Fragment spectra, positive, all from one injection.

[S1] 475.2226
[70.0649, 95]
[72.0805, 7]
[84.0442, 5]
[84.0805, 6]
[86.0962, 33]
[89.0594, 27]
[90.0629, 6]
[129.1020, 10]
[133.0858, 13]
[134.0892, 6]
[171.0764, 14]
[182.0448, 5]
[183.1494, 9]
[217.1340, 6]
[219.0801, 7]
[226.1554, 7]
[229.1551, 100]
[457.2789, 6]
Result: Likely formula C20H34N4O7S ([M+H]+, ion C20H35N4O7S+). RT = 236 s.
Peaks: 229.1551 C11H21N2O3+; 226.1554 C11H20N3O2+; 217.1340 C13H17N2O+; 183.1494 C10H19N2O+; 182.0448 C8H8NO4+; 171.0764 C7H11N2O3+; 129.1020 C6H13N2O+; 89.0594 C4H9O2+; 86.0962 C5H12N+; 84.0805 C5H10N+; 84.0442 C4H6NO+; 72.0805 C4H10N+; 70.0649 C4H8N+
Possible structures for C20H34N4O7S [M+H]+ (probability): 8% CCC(C)C(NC(=O)C1CCCN1C(=O)C(CCSC)NC(=O)C(N)CC(=O)O)C(=O)O (in silico); 4% CSCCC(NC(=O)C(N)CC(=O)O)C(=O)N1CCCC1C(=O)NC(CC(C)C)C(=O)O (in silico); 88% not listed

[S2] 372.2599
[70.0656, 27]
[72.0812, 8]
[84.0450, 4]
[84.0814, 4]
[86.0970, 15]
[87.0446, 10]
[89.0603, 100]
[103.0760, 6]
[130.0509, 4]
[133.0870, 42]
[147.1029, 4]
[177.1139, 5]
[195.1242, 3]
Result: The ion is C16H38NO8+. Likely class: Organooxygen compounds. RT = 237 s.
Peaks: 103.0760 C5H11O2+; 89.0603 C4H9O2+; 87.0446 C4H7O2+

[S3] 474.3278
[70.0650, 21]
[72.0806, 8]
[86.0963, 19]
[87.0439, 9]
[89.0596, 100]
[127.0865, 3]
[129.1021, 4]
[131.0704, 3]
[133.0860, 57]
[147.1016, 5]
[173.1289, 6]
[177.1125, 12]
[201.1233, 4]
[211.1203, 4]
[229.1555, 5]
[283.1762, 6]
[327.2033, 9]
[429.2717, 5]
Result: The ion is C21H48NO10+. Likely class: Organooxygen compounds. RT = 238 s.
Peaks: 429.2717 C19H41O10+ (C2H7N lost); 283.1762 C12H27O7+ (C9H21NO3 lost); 177.1125 C8H17O4+; 147.1016 C7H15O3+; 89.0596 C4H9O2+; 87.0439 C4H7O2+

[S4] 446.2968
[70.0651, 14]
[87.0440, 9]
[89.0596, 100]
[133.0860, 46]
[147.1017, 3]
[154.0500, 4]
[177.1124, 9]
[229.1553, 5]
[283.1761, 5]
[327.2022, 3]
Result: Likely formula C19H40O10 ([M+NH4]+, ion C19H44NO10+). Likely class: Organooxygen compounds. RT = 238 s.
Peaks: 283.1761 C12H27O7+ (C7H17NO3 lost); 177.1124 C8H17O4+; 89.0596 C4H9O2+; 87.0440 C4H7O2+
Possible structures for C19H40O10 [M+NH4]+ (probability): 30% nonaethylene glycol monomethyl ether, COCCOCCOCCOCCOCCOCCOCCOCCOCCO; 3% OCCOCCOCCCOCCOCCOCCOCCOCCOCCO (in silico); 67% not listed

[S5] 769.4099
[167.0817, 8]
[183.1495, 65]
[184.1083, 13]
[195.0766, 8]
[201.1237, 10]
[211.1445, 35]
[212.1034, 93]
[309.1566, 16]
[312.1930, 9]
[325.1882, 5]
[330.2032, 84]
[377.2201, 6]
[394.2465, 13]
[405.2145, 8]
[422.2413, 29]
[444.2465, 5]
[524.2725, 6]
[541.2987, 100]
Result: Likely formula C34H56N8O12 ([M+H]+, ion C34H57N8O12+). RT = 239 s.
Peaks: 444.2465 C19H34N5O7+; 212.1034 C9H14N3O3+; 211.1445 C11H19N2O2+; 201.1237 C9H17N2O3+; 195.0766 C9H11N2O3+; 184.1083 C8H14N3O2+; 183.1495 C10H19N2O+; 167.0817 C8H11N2O2+

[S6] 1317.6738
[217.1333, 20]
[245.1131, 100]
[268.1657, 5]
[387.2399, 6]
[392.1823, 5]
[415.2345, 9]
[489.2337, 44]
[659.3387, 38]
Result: The ion is C64H93N12O18+. RT = 239 s.
Peaks: 387.2399 C21H31N4O3+; 268.1657 C13H22N3O3+; 245.1131 C10H17N2O5+; 217.1333 C13H17N2O+
Possible structures for C32H46N6O9 [2M+H]+ (probability): 30% CC(NC(=O)C(N)C(C)C)C(=O)N1CCCC1C(=O)NC(Cc1ccccc1)C(=O)N1CCCC1C(=O)NC(CCC(=O)O)C(=O)O; 70% not listed

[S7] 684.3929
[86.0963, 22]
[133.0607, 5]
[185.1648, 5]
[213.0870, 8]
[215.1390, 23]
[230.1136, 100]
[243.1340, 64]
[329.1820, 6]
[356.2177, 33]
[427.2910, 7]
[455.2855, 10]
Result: Likely formula C31H53N7O10 ([M+H]+, ion C31H54N7O10+). Likely class: Carboxylic acids and derivatives. RT = 240 s.
Peaks: 356.2177 C17H30N3O5+; 243.1340 C11H19N2O4+; 230.1136 C9H16N3O4+; 215.1390 C10H19N2O3+; 213.0870 C9H13N2O4+; 185.1648 C10H21N2O+; 133.0607 C4H9N2O3+; 86.0963 C5H12N+

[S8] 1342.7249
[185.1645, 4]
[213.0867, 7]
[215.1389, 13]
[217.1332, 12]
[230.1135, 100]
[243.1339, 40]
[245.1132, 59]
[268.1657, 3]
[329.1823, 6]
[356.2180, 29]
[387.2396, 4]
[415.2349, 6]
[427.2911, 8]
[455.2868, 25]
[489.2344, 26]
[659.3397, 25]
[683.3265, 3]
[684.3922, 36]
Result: Unknown. RT = 240 s

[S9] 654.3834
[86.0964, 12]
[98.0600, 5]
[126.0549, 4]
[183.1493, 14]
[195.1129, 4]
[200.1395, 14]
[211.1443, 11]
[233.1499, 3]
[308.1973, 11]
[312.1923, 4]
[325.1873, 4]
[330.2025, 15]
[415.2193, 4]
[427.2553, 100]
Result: Likely formula C30H51N7O9 ([M+H]+, ion C30H52N7O9+). Likely class: Polypeptides. RT = 241 s.
Peaks: 427.2553 C20H35N4O6+; 308.1973 C16H26N3O3+; 211.1443 C11H19N2O2+; 200.1395 C9H18N3O2+; 195.1129 C10H15N2O2+; 183.1493 C10H19N2O+; 126.0549 C6H8NO2+; 98.0600 C5H8NO+; 86.0964 C5H12N+
Possible structures for C30H51N7O9 [M+H]+ (probability): 52% CCC(C)C(NC(=O)C(N)CC(N)=O)C(=O)N1CCCC1C(=O)N1CCCC1C(=O)NC(CC(C)C)C(=O)NC(C(=O)O)C(C)O; 6% CC(C)CC(NC(=O)C1CCCN1C(=O)C1CCCN1C(=O)C(CC(C)C)NC(=O)C(N)CC(N)=O)C(=O)NC(C(=O)O)C(C)O; 3% CCC(C)C(NC(=O)C1CCCN1C(=O)C1CCCN1C(=O)C(NC(=O)C(N)CC(N)=O)C(C)CC)C(=O)NC(C(=O)O)C(C)O (in silico); 39% not listed

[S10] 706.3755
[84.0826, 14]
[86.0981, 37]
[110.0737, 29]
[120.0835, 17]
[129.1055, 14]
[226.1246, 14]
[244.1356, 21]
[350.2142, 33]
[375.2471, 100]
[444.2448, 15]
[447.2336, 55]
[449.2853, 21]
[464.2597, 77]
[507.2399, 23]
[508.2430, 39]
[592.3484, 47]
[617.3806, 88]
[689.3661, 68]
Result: Likely formula C31H53N7O10 ([M+Na]+, ion C31H53N7NaO10+). Likely class: Carboxylic acids and derivatives. This ion alone may not settle the call. RT = 241 s.
Peaks: 508.2430 C28H34N3O6+ (C3H19N4NaO4 lost); 350.2142 C12H28N7O5+

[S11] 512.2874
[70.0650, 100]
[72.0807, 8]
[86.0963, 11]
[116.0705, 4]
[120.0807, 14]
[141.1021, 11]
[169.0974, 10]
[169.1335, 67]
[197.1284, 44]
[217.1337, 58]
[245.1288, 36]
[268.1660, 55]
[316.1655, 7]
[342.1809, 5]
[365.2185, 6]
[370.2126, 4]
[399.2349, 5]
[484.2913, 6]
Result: Likely formula C27H37N5O5 ([M+H]+, ion C27H38N5O5+). Likely class: Carboxylic acids and derivatives. RT = 241 s.
Peaks: 484.2913 C26H38N5O4+ (CO lost); 370.2126 C21H28N3O3+ (C6H10N2O2 lost); 365.2185 C18H29N4O4+ (C9H9NO lost); 342.1809 C19H24N3O3+ (C8H14N2O2 lost); 316.1655 C17H22N3O3+ (C10H16N2O2 lost); 268.1660 C13H22N3O3+; 245.1288 C14H17N2O2+; 217.1337 C13H17N2O+; 197.1284 C10H17N2O2+; 169.1335 C9H17N2O+; 169.0974 C8H13N2O2+; 141.1021 C7H13N2O+; 120.0807 C8H10N+; 116.0705 C5H10NO2+; 86.0963 C5H12N+; 72.0807 C4H10N+; 70.0650 C4H8N+
Possible structures for C27H37N5O5 [M+H]+ (probability): 15% CC1NC(=O)C(C(C)C)NC(=O)C2CCCN2C(=O)C(Cc2ccccc2)NC(=O)C2CCCN2C1=O (in silico); 85% not listed

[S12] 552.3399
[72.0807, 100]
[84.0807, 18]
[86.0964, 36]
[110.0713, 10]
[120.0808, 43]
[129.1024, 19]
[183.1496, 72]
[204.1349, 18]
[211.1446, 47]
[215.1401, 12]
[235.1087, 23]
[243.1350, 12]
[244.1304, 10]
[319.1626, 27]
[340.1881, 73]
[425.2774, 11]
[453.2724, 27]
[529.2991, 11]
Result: Likely formula C27H45N5O7 ([M+H]+, ion C27H46N5O7+). Likely class: Carboxylic acids and derivatives. RT = 241 s.
Peaks: 243.1350 C11H19N2O4+; 235.1087 C12H15N2O3+; 215.1401 C10H19N2O3+; 211.1446 C11H19N2O2+; 204.1349 C8H18N3O3+; 183.1496 C10H19N2O+; 129.1024 C6H13N2O+; 120.0808 C8H10N+; 110.0713 C5H8N3+; 86.0964 C5H12N+; 84.0807 C5H10N+; 72.0807 C4H10N+

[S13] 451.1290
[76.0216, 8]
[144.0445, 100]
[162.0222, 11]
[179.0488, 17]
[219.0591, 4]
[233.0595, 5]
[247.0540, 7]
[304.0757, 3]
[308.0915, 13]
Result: Likely formula C19H22N4O7S ([M+H]+, ion C19H23N4O7S+). Likely class: Carboxylic acids and derivatives. RT = 241 s.
Peaks: 247.0540 C12H11N2O2S+; 162.0222 C5H8NO3S+; 144.0445 C9H6NO+; 76.0216 C2H6NS+
Possible structures for C19H22N4O7S [M+H]+ (probability): 12% NC(CCC(=O)NC(CSC(=O)c1c[nH]c2ccccc12)C(=O)NCC(=O)O)C(=O)O (in silico); 8% O=C(O)CNC(=O)C(CS)NC(=O)CCC(NC(=O)c1c[nH]c2ccccc12)C(=O)O (in silico); 80% not listed

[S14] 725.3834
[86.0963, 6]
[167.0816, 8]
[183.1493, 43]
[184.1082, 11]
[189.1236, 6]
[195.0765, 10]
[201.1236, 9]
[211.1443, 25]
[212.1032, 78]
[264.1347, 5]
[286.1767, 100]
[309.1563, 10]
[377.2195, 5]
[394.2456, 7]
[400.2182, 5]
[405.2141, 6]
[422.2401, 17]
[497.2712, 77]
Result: Likely formula C32H52N8O11 ([M+H]+, ion C32H53N8O11+). Likely class: Polypeptides. RT = 243 s.
Peaks: 405.2141 C20H29N4O5+; 264.1347 C13H18N3O3+; 212.1032 C9H14N3O3+; 211.1443 C11H19N2O2+; 201.1236 C9H17N2O3+; 195.0765 C9H11N2O3+; 189.1236 C8H17N2O3+; 184.1082 C8H14N3O2+; 183.1493 C10H19N2O+; 167.0816 C8H11N2O2+; 86.0963 C5H12N+

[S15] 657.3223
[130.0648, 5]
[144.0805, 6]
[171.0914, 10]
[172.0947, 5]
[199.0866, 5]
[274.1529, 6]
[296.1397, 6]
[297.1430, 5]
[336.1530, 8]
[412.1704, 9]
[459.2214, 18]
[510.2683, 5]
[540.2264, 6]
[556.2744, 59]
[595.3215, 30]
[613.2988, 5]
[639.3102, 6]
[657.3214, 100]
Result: Likely formula C30H46N6O9 ([M+Na]+, ion C30H46N6NaO9+). Likely class: Polypeptides. RT = 244 s.
Peaks: 657.3214 C30H46N6NaO9+ (precursor); 639.3102 C30H44N6NaO8+ (H2O lost); 595.3215 C29H44N6NaO6+ (CH2O3 lost); 296.1397 C17H18N3O2+; 274.1529 C13H21N3NaO2+; 199.0866 C12H11N2O+; 171.0914 C11H11N2+; 144.0805 C10H10N+; 130.0648 C9H8N+
Possible structures for C30H46N6O9 [M+Na]+ (probability): 13% CC(C)CC(NC(=O)C1CCCN1C(=O)C1CCC(=O)N1)C(=O)N1CCCC1C(=O)N1CCCC1C(=O)NC(C(=O)O)C(C)O (in silico); 7% CCC(C)C(NC(=O)C1CCCN1C(=O)C1CCC(=O)N1)C(=O)N1CCCC1C(=O)N1CCCC1C(=O)NC(C(=O)O)C(C)O (in silico); 80% not listed

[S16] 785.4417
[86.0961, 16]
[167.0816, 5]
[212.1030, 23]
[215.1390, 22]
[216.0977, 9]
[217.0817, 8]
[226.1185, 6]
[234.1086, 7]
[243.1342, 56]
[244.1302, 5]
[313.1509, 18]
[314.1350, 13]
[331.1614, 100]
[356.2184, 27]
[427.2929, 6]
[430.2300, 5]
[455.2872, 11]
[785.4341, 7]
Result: Likely formula C35H60N8O12 ([M+H]+, ion C35H61N8O12+). RT = 246 s.
Peaks: 785.4341 C35H61N8O12+ (precursor); 243.1342 C11H19N2O4+; 234.1086 C8H16N3O5+; 226.1185 C10H16N3O3+; 217.0817 C8H13N2O5+; 216.0977 C8H14N3O4+; 215.1390 C10H19N2O3+; 212.1030 C9H14N3O3+; 167.0816 C8H11N2O2+; 86.0961 C5H12N+

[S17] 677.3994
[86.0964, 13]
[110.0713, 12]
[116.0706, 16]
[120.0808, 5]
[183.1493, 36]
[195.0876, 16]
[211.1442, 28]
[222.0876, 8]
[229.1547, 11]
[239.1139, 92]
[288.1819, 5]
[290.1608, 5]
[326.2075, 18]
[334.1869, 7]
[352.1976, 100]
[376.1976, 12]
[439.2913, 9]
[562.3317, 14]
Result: Likely formula C32H52N8O8 ([M+H]+, ion C32H53N8O8+). Likely class: Polypeptides. RT = 246 s.
Peaks: 239.1139 C10H15N4O3+; 229.1547 C11H21N2O3+; 222.0876 C10H12N3O3+; 211.1442 C11H19N2O2+; 195.0876 C8H11N4O2+; 183.1493 C10H19N2O+; 120.0808 C8H10N+; 116.0706 C5H10NO2+; 110.0713 C5H8N3+; 86.0964 C5H12N+

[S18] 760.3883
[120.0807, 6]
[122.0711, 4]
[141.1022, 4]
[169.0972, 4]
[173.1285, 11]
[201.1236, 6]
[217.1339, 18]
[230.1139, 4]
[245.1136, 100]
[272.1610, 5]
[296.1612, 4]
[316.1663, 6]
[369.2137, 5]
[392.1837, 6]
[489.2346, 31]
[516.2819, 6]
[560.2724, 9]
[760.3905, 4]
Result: Likely formula C36H53N7O11 ([M+H]+, ion C36H54N7O11+). Likely class: Polypeptides. RT = 246 s.
Peaks: 760.3905 C36H54N7O11+ (precursor); 560.2724 C27H38N5O8+; 392.1837 C20H22N7O2+; 316.1663 C17H22N3O3+; 217.1339 C13H17N2O+; 201.1236 C9H17N2O3+; 173.1285 C8H17N2O2+; 169.0972 C8H13N2O2+; 141.1022 C7H13N2O+; 120.0807 C8H10N+

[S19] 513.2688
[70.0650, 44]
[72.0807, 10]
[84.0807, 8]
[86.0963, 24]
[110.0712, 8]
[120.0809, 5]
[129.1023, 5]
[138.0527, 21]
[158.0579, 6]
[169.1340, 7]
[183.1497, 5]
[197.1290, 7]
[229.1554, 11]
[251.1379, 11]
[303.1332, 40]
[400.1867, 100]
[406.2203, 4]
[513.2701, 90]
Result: Likely formula C25H38N4O6 ([M+Na]+, ion C25H38N4NaO6+). RT = 247 s.
Peaks: 513.2701 C25H38N4NaO6+ (precursor); 406.2203 C20H33NNaO6+ (C5H5N3 lost); 303.1332 C16H19N2O4+; 251.1379 C11H20N2NaO3+; 197.1290 C10H17N2O2+; 183.1497 C10H19N2O+; 169.1340 C9H17N2O+; 158.0579 C8H9NNaO+; 138.0527 C5H9NNaO2+; 129.1023 C6H13N2O+; 120.0809 C8H10N+; 110.0712 C5H8N3+; 86.0963 C5H12N+; 84.0807 C5H10N+; 72.0807 C4H10N+; 70.0650 C4H8N+
Possible structures for C25H38N4O6 [M+Na]+ (probability): 12% tyrosyl-l-valyl-l-prolyl-l-leucine, CC(C)CC(NC(=O)C1CCCN1C(=O)C(NC(=O)C(N)Cc1ccc(O)cc1)C(C)C)C(=O)O; 4% CCC(C)C(NC(=O)C1CCCN1C(=O)C(NC(=O)C(N)Cc1ccc(O)cc1)C(C)C)C(=O)O (in silico); 84% not listed

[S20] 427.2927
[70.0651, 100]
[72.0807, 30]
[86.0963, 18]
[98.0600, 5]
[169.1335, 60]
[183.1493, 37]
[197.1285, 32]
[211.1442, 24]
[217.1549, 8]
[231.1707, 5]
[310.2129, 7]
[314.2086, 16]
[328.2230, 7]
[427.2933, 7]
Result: Likely formula C21H38N4O5 ([M+H]+, ion C21H39N4O5+). RT = 247 s.
Peaks: 427.2933 C21H39N4O5+ (precursor); 328.2230 C16H30N3O4+ (C5H9NO lost); 314.2086 C15H28N3O4+ (C6H11NO lost); 310.2129 C16H28N3O3+ (C5H11NO2 lost); 231.1707 C11H23N2O3+ (C10H16N2O2 lost); 217.1549 C10H21N2O3+; 211.1442 C11H19N2O2+; 197.1285 C10H17N2O2+; 183.1493 C10H19N2O+; 169.1335 C9H17N2O+; 98.0600 C5H8NO+; 86.0963 C5H12N+; 72.0807 C4H10N+; 70.0651 C4H8N+

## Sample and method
Organism: Escherichia coli
MS platform: Orbitrap ID-X
Preparation in this study: Culture extracts made by butanol extraction, XAD resin adsorption or methanol pellet extraction; non-targeted LC-MS/MS on an Orbitrap ID-X.
This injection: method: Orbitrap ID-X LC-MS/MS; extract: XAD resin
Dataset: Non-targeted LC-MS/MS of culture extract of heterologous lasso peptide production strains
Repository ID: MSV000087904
